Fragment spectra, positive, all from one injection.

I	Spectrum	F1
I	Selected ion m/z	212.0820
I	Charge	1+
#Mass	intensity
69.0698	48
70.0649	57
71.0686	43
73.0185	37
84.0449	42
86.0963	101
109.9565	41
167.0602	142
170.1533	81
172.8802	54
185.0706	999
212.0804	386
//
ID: Ion C12H10N3O+, likely [M+H]+ of C12H9N3O; structure open. (p = 0.97). Retention 5.4 min.
Possible structures for C12H9N3O [M+H]+ (probability): 25% 9H-Pyrido[3,4-b]indole-1-carboxamide, NC(=O)c1nccc2c1[nH]c1ccccc12; 12% 9H-pyrido[3,4-b]indole-3-carboxamide, NC(=O)c1cc2c(cn1)[nH]c1ccccc12; 63% something else
Fragment ions: 212.0804: precursor; 185.0706: C11H9N2O+; 167.0602: C11H7N2+; 84.0449: C4H6NO+

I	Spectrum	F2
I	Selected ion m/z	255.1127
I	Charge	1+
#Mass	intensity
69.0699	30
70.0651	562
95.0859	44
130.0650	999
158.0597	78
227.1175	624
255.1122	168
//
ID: Composition C15H15N2O2+; not identified further. (p = 1.00). Retention 5.4 min.
Fragment ions: 255.1122: precursor; 227.1175: C14H15N2O+; 158.0597: C10H8NO+; 130.0650: C9H8N+; 95.0859: C7H11+; 70.0651: C4H8N+

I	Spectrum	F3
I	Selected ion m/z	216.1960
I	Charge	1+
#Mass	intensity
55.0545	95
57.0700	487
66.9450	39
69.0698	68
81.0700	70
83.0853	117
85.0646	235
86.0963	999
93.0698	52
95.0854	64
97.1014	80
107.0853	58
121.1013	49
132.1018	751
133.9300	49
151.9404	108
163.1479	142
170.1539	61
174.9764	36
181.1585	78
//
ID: Ion C12H26NO2+, likely [M+H]+ of C12H25NO2; structure open. (p = 0.92). Retention 5.3 min.
Fragment ions: 181.1585: C12H21O+; 170.1539: C10H20NO+; 163.1479: C12H19+; 132.1018: C6H14NO2+; 121.1013: C9H13+; 107.0853: C8H11+; 97.1014: C7H13+; 95.0854: C7H11+; 93.0698: C7H9+; 86.0963: C5H12N+; 85.0646: C5H9O+; 83.0853: C6H11+; 81.0700: C6H9+; 69.0698: C5H9+; 57.0700: C4H9+; 55.0545: C4H7+

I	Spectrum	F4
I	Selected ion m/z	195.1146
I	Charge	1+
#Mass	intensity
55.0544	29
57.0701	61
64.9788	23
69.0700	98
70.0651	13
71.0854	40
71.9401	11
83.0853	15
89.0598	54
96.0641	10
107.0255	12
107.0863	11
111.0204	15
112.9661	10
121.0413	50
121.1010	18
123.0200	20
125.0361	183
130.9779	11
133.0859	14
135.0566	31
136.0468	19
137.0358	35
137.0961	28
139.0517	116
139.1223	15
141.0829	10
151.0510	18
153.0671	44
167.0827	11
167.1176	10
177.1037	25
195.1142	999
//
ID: Ion C8H20O3P+, likely [M+H]+ of C8H19O3P; structure open. (p = 0.95). Retention 5.4 min.
Possible structures for C8H19O3P [M+H]+ (probability): 27% Octylphosphonic acid, CCCCCCCCP(=O)(O)O; 73% something else
Fragment ions: 195.1142: precursor; 167.0827: C6H16O3P+; 153.0671: C5H14O3P+; 151.0510: C5H12O3P+; 139.0517: C4H12O3P+; 137.0358: C4H10O3P+; 125.0361: C3H10O3P+; 123.0200: C3H8O3P+; 111.0204: C2H8O3P+; 107.0863: C8H11+; 83.0853: C6H11+; 71.0854: C5H11+; 69.0700: C5H9+; 57.0701: C4H9+; 55.0544: C4H7+

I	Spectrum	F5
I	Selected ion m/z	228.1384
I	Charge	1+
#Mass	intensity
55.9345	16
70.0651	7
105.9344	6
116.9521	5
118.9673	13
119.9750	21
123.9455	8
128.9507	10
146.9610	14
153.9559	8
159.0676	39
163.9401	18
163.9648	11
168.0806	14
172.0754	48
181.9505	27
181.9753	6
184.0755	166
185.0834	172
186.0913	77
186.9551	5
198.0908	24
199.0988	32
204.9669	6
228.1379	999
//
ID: The ion is best explained as C15H18NO+. Retention 5.4 min.
Fragment ions: 228.1379: precursor; 199.0988: C13H13NO+•; 198.0908: C13H12NO+; 186.0913: C12H12NO+; 185.0834: C12H11NO+•; 184.0755: C12H10NO+; 172.0754: C11H10NO+; 168.0806: C12H10N+; 159.0676: C10H9NO+•; 70.0651: C4H8N+

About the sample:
Organism: Pseudomonas aeruginosa
Mass spectrometer: Q Exactive
Study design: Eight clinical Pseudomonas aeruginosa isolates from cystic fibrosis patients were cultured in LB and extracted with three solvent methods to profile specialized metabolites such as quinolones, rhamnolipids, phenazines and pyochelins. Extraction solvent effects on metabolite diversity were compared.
Health: cystic fibrosis clinical isolate
Extract: ethanol
Material: culture
Strain: isolate VVP68
Medium: Lysogeny Broth (LB)
Data set: P aeruginosa specialized metabolome
Keywords: cystic fibrosis, pseudomonas
